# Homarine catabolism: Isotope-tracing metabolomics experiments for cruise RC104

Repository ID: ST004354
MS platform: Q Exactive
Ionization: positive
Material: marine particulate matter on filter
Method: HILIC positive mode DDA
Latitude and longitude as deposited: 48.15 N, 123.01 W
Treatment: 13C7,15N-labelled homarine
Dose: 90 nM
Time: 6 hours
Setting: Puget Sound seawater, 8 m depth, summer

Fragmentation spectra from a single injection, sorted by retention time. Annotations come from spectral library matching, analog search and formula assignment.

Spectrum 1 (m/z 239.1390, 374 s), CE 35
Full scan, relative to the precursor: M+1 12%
56.0503	17 <C3H6N+>,
110.0604	3 <C6H8NO+>,
148.1122	10 <C10H14N+ (C2H5NO3 lost)>,
149.0960	3 <C10H13O+ (C2H6N2O2 lost)>,
164.1073	7 <C10H14NO+ (C2H5NO2 lost)>,
165.1389	12 <C10H17N2+ (C2H2O3 lost)>,
166.1229	8 <C10H16NO+ (C2H3NO2 lost)>,
176.1071	10 <C11H14NO+ (CH5NO2 lost)>,
193.1337	79 <C11H17N2O+ (CH2O2 lost)>,
194.1178	4 <C11H16NO2+ (CH3NO lost)>,
212.1282	15 <C11H18NO3+ (HCN lost)>,
221.1286	21 <C12H17N2O2+ (H2O lost)>,
239.1391	100 <precursor>
Interpretation: Ion formula C12H19N2O3+; adduct and structure open. Confidence 0.98.
Ranked candidates for C12H18N2O3 [M+H]+: O=C(O)C1C2CNCC(C2)C2CCCC(=O)N21, p=0.04; 2-amino-6-(2-formyl-5-methylpyrrol-1-yl)hexanoic acid, Cc1ccc(C=O)n1CCCCC(N)C(=O)O (in silico), p=0.04; O=C(O)C1CC2(CN1)CC1(CCCC1)NC2=O, p=0.03; none of these, p=0.89

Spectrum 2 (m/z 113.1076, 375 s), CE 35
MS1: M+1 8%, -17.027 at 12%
56.0503	5 <C3H6N+ (C3H7N lost)>,
58.0659	18 <C3H8N+ (C3H5N lost)>,
70.0659	100 <C4H8N+ (C2H5N lost)>,
72.0815	10 <C4H10N+ (C2H3N lost)>,
96.0813	75 <C6H10N+ (NH3 lost)>,
113.1077	60 <precursor>
Interpretation: Likely formula C6H12N2 ([M+H]+, ion C6H13N2+). Confidence 0.96.

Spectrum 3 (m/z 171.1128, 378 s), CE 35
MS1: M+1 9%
72.0451	4 <C3H6NO+ (C5H9NO lost)>,
89.0715	5 <C3H9N2O+ (C5H6O lost)>,
125.1075	56 <C7H13N2+ (CH2O2 lost)>,
154.0863	3 <C8H12NO2+ (NH3 lost)>,
171.1128	100 <precursor>
Interpretation: Likely formula C8H14N2O2 ([M+H]+, ion C8H15N2O2+). Confidence 0.85.

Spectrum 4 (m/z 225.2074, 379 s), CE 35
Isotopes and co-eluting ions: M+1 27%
70.0658	21 <C4H8N+>,
79.0552	4 <C6H7+>,
94.0658	5 <C6H8N+>,
96.0813	100 <C6H10N+>,
113.1077	7 <C6H13N2+>,
137.9712	6,
139.1230	19 <C8H15N2+ (C4H10N2 lost)>,
160.9875	7,
165.1393	6 <C10H17N2+ (C2H8N2 lost)>,
179.1180	4,
180.1746	8,
208.1809	60 <C12H22N3+ (NH3 lost)>,
225.2074	59 <precursor>
Interpretation: Likely formula C12H24N4 ([M+H]+, ion C12H25N4+). Confidence 0.92.
Ranked candidates for C12H24N4 [M+H]+: CC1CC2NC(C)NC3NC(C)CC(N1)C23, p=0.14; 5,12-dimethyl-1,4,8,11-tetrazacyclotetradeca-4,11-diene, CC1=NCCNCCC(C)=NCCNCC1, p=0.10; CC1CC2NC(C)CC3NC(C)CC(N1)N32, p=0.04; none of these, p=0.72

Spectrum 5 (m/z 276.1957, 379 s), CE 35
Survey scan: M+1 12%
57.0707	16 <C4H9+>,
161.0962	14 <C11H13O+>,
177.1275	10 <C12H17O+ (C5H9NO lost)>,
203.1068	5 <C13H15O2+ (C4H11N lost)>,
217.1589	7 <C15H21O+ (C2H5NO lost)>,
220.1334	6 <C13H18NO2+ (C4H8 lost)>,
233.1900	14 <C16H25O+ (HNCO lost)>,
234.1852	100 <C15H24NO+ (C2H2O lost)>,
259.1693	5 <C17H23O2+ (NH3 lost)>,
276.1959	38 <precursor>
Interpretation: Ion formula C17H26NO2+; adduct and structure open. Confidence 0.93.
Ranked candidates for C17H25NO2 [M+H]+: CC(C)(C)c1cc(C2CC(=O)N2)cc(C(C)(C)C)c1O (in silico), p=0.10; 3-(3,5-ditert-butyl-2-hydroxyphenyl)prop-2-enamide, CC(C)(C)c1cc(C=CC(N)=O)c(O)c(C(C)(C)C)c1, p=0.03; none of these, p=0.87

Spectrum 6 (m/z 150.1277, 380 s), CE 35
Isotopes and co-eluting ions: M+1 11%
121.0889	1 <C8H11N+•>,
135.1044	2 <C9H13N+•>,
150.1279	100 <precursor>
Interpretation: Ion formula C10H16N+; adduct and structure open. Confidence 1.00.

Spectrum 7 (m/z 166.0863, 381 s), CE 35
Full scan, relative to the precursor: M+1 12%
107.0496	4 <C7H7O+ (C2H5NO lost)>,
120.0810	100 <C8H10N+ (CH2O2 lost)>,
166.0863	9 <precursor>
Interpretation: Putatively Phenylalanine (C9H11NO2, [M+H]+): NC(Cc1ccccc1)C(=O)O No standard was run, so an isomer is possible.

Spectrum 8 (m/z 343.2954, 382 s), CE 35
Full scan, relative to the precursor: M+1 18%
215.0888	8,
215.1019	6,
240.2322	100 <C15H30NO+>
Interpretation: Ion formula C19H39N2O3+; adduct and structure open. Confidence 1.00.

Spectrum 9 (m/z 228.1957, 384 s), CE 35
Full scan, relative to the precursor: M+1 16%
55.0550	15 <C4H7+>,
67.0550	33 <C5H7+>,
69.0706	14 <C5H9+>,
71.0499	18 <C4H7O+>,
81.0705	42 <C6H9+>,
83.0862	39 <C6H11+>,
95.0498	19 <C6H7O+>,
95.0861	100 <C7H11+>,
97.0653	11 <C6H9O+>,
97.1018	26 <C7H13+>,
109.1016	58 <C8H13+>,
111.0809	11 <C7H11O+>,
119.0859	11 <C9H11+>,
141.0005	48,
147.1170	14 <C11H15+ (C2H11NO2 lost)>,
170.0272	31,
175.1482	53 <C13H19+ (2 H2O + NH3 lost)>,
193.1590	32 <C13H21O+ (H2O + NH3 lost)>,
211.1700	14 <C13H23O2+ (NH3 lost)>,
214.1461	64,
214.1591	26,
228.1962	33 <precursor>
Interpretation: Ion formula C13H26NO2+; adduct and structure open. Confidence 1.00.

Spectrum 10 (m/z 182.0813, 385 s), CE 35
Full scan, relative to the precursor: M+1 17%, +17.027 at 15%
68.0348	1,
73.9164	1,
73.9478	1,
73.9501	1,
83.0858	1 <C6H11+ (C3HNO3 lost)>,
99.9710	1,
117.9814	2,
120.1078	1,
124.0398	1 <C6H6NO2+ (C3H6O lost)>,
135.9919	3,
136.0759	3 <C8H10NO+ (CH2O2 lost)>,
138.0550	3 <C7H8NO2+ (C2H4O lost)>,
138.0915	1 <C8H12NO+ (CO2 lost)>,
140.0707	1 <C7H10NO2+ (C2H2O lost)>,
167.0579	8 <C8H9NO3+•>,
182.0813	100 <precursor>
Interpretation: Ion formula C9H12NO3+; adduct and structure open. Confidence 0.97.

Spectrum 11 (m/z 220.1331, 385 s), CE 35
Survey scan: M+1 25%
90.0556	7 <C3H8NO2+>,
161.0962	100 <C11H13O+ (C2H5NO lost)>,
203.1068	11 <C13H15O2+ (NH3 lost)>,
220.1324	4 <precursor>
Interpretation: Ion formula C13H18NO2+; adduct and structure open. Confidence 0.98.

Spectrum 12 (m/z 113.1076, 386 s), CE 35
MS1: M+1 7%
56.0503	4 <C3H6N+ (C3H7N lost)>,
58.0660	15 <C3H8N+ (C3H5N lost)>,
70.0659	100 <C4H8N+ (C2H5N lost)>,
72.0815	10 <C4H10N+ (C2H3N lost)>,
79.0549	5,
96.0813	71 <C6H10N+ (NH3 lost)>,
113.1077	62 <precursor>
Interpretation: Likely formula C6H12N2 ([M+H]+, ion C6H13N2+). Confidence 0.96.

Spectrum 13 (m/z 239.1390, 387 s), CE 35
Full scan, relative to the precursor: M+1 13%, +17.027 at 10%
56.0503	17 <C3H6N+>,
110.0605	4 <C6H8NO+>,
148.1122	11 <C10H14N+ (C2H5NO3 lost)>,
149.0962	4 <C10H13O+ (C2H6N2O2 lost)>,
164.1072	7 <C10H14NO+ (C2H5NO2 lost)>,
165.1388	14 <C10H17N2+ (C2H2O3 lost)>,
166.1227	8 <C10H16NO+ (C2H3NO2 lost)>,
176.1071	12 <C11H14NO+ (CH5NO2 lost)>,
193.1337	77 <C11H17N2O+ (CH2O2 lost)>,
194.1177	5 <C11H16NO2+ (CH3NO lost)>,
212.1283	16 <C11H18NO3+ (HCN lost)>,
221.1285	22 <C12H17N2O2+ (H2O lost)>,
239.1390	100 <precursor>
Interpretation: Ion formula C12H19N2O3+; adduct and structure open. Confidence 0.98.
Ranked candidates for C12H18N2O3 [M+H]+: O=C(O)C1C2CNCC(C2)C2CCCC(=O)N21, p=0.04; 2-amino-6-(2-formyl-5-methylpyrrol-1-yl)hexanoic acid, Cc1ccc(C=O)n1CCCCC(N)C(=O)O (in silico), p=0.04; O=C(O)C1CC2(CN1)CC1(CCCC1)NC2=O, p=0.03; none of these, p=0.89

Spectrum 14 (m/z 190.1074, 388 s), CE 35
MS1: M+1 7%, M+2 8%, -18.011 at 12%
98.0606	42 <C5H8NO+ (C3H8O3 lost)>,
116.0709	100 <C5H10NO2+ (C3H6O2 lost)>,
175.0784	4,
190.1086	23 <precursor>
Interpretation: Ion formula C8H16NO4+; adduct and structure open. Confidence 1.00.

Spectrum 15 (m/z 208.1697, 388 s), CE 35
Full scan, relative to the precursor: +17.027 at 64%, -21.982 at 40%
70.0658	12 <C4H8N+>,
83.0286	6,
96.0813	22 <C6H10N+>,
134.0480	7,
135.0804	15 <C9H11O+ (C4H11N lost)>,
152.1071	67 <C9H14NO+ (C4H8 lost)>,
191.1174	9,
208.1700	100 <precursor>
Interpretation: Ion formula C13H22NO+; adduct and structure open. Confidence 0.98.
Ranked candidates for C13H21NO [M+H]+: 4-[2-(tert-butylamino)ethyl]-2-methylphenol, Cc1cc(CCNC(C)(C)C)ccc1O, p=0.11; 4-[3-(tert-butylamino)propyl]phenol, CC(C)(C)NCCCc1ccc(O)cc1, p=0.06; none of these, p=0.83

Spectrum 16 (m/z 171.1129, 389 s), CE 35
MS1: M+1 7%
72.0451	4 <C3H6NO+ (C5H9NO lost)>,
89.0716	5 <C3H9N2O+ (C5H6O lost)>,
125.1076	57 <C7H13N2+ (CH2O2 lost)>,
154.0864	3 <C8H12NO2+ (NH3 lost)>,
171.1129	100 <precursor>
Interpretation: Likely formula C8H14N2O2 ([M+H]+, ion C8H15N2O2+). Likely class: Carboxylic acids and derivatives. Confidence 0.85.

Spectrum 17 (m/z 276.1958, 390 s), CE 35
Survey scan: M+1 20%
57.0707	15 <C4H9+>,
161.0963	14 <C11H13O+>,
177.1275	11 <C12H17O+ (C5H9NO lost)>,
203.1069	5 <C13H15O2+ (C4H11N lost)>,
217.1588	8 <C15H21O+ (C2H5NO lost)>,
220.1334	6 <C13H18NO2+ (C4H8 lost)>,
233.1901	13 <C16H25O+ (HNCO lost)>,
234.1853	100 <C15H24NO+ (C2H2O lost)>,
259.1695	5 <C17H23O2+ (NH3 lost)>,
276.1959	36 <precursor>
Interpretation: Ion formula C17H26NO2+; adduct and structure open. Confidence 0.93.
Ranked candidates for C17H25NO2 [M+H]+: CC(C)(C)c1cc(C2CC(=O)N2)cc(C(C)(C)C)c1O (in silico), p=0.10; 3-(3,5-ditert-butyl-2-hydroxyphenyl)prop-2-enamide, CC(C)(C)c1cc(C=CC(N)=O)c(O)c(C(C)(C)C)c1, p=0.03; none of these, p=0.87

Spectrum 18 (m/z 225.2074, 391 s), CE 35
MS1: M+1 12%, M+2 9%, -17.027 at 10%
70.0658	21 <C4H8N+>,
82.0656	6 <C5H8N+>,
94.0656	4 <C6H8N+>,
96.0813	100 <C6H10N+>,
113.1077	14 <C6H13N2+>,
122.0967	4 <C8H12N+>,
137.9706	4,
139.1230	28 <C8H15N2+ (C4H10N2 lost)>,
165.1388	6 <C10H17N2+ (C2H8N2 lost)>,
180.1741	5,
182.1653	7 <C10H20N3+ (C2H5N lost)>,
208.1809	68 <C12H22N3+ (NH3 lost)>,
218.7474	13,
225.2072	72 <precursor>
Interpretation: Likely formula C12H24N4 ([M+H]+, ion C12H25N4+). Confidence 0.91.
Ranked candidates for C12H24N4 [M+H]+: CC1CC2NC(C)NC3NC(C)CC(N1)C23, p=0.14; 5,12-dimethyl-1,4,8,11-tetrazacyclotetradeca-4,11-diene, CC1=NCCNCCC(C)=NCCNCC1, p=0.10; CC1CC2NC(C)CC3NC(C)CC(N1)N32, p=0.04; none of these, p=0.72

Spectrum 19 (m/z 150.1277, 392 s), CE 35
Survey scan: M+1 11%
121.0890	1 <C8H11N+•>,
122.0320	1,
135.1045	2 <C9H13N+•>,
150.1279	100 <precursor>
Interpretation: Ion formula C10H16N+; adduct and structure open. Confidence 1.00.

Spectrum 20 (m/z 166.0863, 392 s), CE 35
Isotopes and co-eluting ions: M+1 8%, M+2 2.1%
120.0810	100 <C8H10N+ (CH2O2 lost)>,
166.0863	6 <precursor>
Interpretation: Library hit: Phenylalanine; C9H11NO2; [M+H]+; NC(Cc1ccccc1)C(=O)O.

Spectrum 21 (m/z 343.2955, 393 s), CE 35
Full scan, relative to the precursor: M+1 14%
240.2325	100 <C15H30NO+>
Interpretation: [M]+, C19H39N2O3, CCCCCCCCCCCC(=O)NCCC[N+](C)(C)CC(=O)O, Lauramidopropyl betaine [level 2] The spectrum does not place double bonds or branches.

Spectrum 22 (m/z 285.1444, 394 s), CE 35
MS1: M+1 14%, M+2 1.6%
138.0550	2 <C7H8NO2+>,
195.1129	3 <C10H15N2O2+ (C3H6O3 lost)>,
197.0923	34 <C9H13N2O3+ (C4H8O2 lost)>,
218.1365	1,
224.1156	1,
226.1313	11 <C11H18N2O3+•>,
239.1031	2 <C11H15N2O4+ (C2H6O lost)>,
241.0820	20 <C10H13N2O5+ (C3H8 lost)>,
270.1211	13 <C12H18N2O5+•>,
285.1445	100 <precursor>
Interpretation: [M+H]+ of Palythene (C13H20N2O5); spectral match. CC=CNC1=C(OC)C(=NCC(=O)O)CC(O)(CO)C1 Alternative with the same formula: CCC=NC1=C(OC)C(=NCC(=O)O)CC(O)(CO)C1.

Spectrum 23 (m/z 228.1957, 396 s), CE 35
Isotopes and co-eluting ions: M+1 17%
55.0551	10 <C4H7+>,
67.0550	34 <C5H7+>,
69.0707	17 <C5H9+>,
71.0498	13 <C4H7O+>,
81.0706	47 <C6H9+>,
83.0862	49 <C6H11+>,
93.0704	16 <C7H9+>,
95.0496	21 <C6H7O+>,
95.0861	100 <C7H11+>,
97.1016	32 <C7H13+>,
109.1015	63 <C8H13+>,
111.0808	15 <C7H11O+>,
119.0860	14 <C9H11+>,
133.1014	13 <C10H13+ (C3H13NO2 lost)>,
141.0007	76,
170.0273	42,
175.1481	69 <C13H19+ (2 H2O + NH3 lost)>,
193.1590	37 <C13H21O+ (H2O + NH3 lost)>,
210.1124	19,
211.1695	19 <C13H23O2+ (NH3 lost)>,
219.0389	25,
228.1958	23 <precursor>
Interpretation: Ion formula C13H26NO2+; adduct and structure open. Confidence 1.00.

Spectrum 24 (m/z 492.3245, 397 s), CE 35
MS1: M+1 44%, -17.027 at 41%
251.0471	100 <C12H12O4P+>,
307.1095	88 <C16H20O4P+>,
363.1721	100 <C20H28O4P+>,
415.4531	20,
419.2349	80 <C24H36O4P+ (C4H11N lost)>,
443.3097	19,
475.2990	37 <C28H44O4P+ (NH3 lost)>
Interpretation: Likely formula C28H43O4P ([M+NH4]+, ion C28H47NO4P+). Confidence 0.93.
Ranked candidates for C28H43O4P [M+NH4]+: bis(2,4-ditert-butylphenyl) hydrogen phosphate, CC(C)(C)c1ccc(OP(=O)(O)Oc2ccc(C(C)(C)C)cc2C(C)(C)C)c(C(C)(C)C)c1, p=0.54; bis(2,6-ditert-butylphenyl) hydrogen phosphate, CC(C)(C)c1cccc(C(C)(C)C)c1OP(=O)(O)Oc1c(C(C)(C)C)cccc1C(C)(C)C, p=0.04; bis(3,5-ditert-butylphenyl) hydrogen phosphate, CC(C)(C)c1cc(OP(=O)(O)Oc2cc(C(C)(C)C)cc(C(C)(C)C)c2)cc(C(C)(C)C)c1, p=0.03; none of these, p=0.39

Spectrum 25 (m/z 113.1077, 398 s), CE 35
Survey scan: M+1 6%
58.0659	15 <C3H8N+ (C3H5N lost)>,
70.0659	100 <C4H8N+ (C2H5N lost)>,
72.0815	11 <C4H10N+ (C2H3N lost)>,
96.0813	70 <C6H10N+ (NH3 lost)>,
113.1077	59 <precursor>
Interpretation: Likely formula C6H12N2 ([M+H]+, ion C6H13N2+). Confidence 0.96.
